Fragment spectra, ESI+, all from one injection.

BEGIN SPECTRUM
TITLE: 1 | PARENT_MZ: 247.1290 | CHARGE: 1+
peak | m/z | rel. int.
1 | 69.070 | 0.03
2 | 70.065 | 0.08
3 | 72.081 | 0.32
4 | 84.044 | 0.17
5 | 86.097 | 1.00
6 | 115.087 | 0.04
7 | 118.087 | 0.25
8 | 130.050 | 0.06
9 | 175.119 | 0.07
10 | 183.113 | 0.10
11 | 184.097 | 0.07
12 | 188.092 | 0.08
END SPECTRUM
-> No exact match. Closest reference: gamma-Glutamyl-2-aminobutyric acid, CCC(NC(=O)CCC(N)C(=O)O)C(=O)O ([M+H]+ 233.1132), shifted by +14.0157 (+CH2). (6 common, 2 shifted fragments) That gives C10H18N2O5 ([M+H]+). The formula is firmer than the structure. Retention 0.4 min.
Fragment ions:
69.070 C5H9+
72.081 C4H10N+
84.044 C4H6NO+
86.097 C5H12N+
118.087 C5H12NO2+
130.050 C5H8NO3+

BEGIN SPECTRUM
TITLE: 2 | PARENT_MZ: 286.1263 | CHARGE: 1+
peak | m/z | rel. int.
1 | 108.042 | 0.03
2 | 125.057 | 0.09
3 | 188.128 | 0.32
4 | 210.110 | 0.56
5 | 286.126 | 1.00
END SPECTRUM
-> Likely formula C11H21NO6 ([M+Na]+, ion C11H21NNaO6+). Confidence 0.98. Retention 0.9 min.
Fragment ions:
108.042 C4H7NNaO+
125.057 C5H10NaO2+
188.128 C9H18NO3+ (loss of C2H3NaO3)
210.110 C9H17NNaO3+ (loss of C2H4O3)
286.126 precursor

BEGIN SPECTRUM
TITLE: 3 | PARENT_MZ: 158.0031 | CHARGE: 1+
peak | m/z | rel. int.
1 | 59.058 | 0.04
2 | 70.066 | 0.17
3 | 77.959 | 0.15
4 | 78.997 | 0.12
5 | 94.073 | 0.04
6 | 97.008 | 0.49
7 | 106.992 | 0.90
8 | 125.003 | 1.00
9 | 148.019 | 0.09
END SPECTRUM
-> Not annotated. Retention 1.5 min.

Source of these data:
Sample origin: Homo sapiens
Mass spectrometer: Q Exactive
Material: skin swab
Data set: Pharm vs Control Skin study
MassIVE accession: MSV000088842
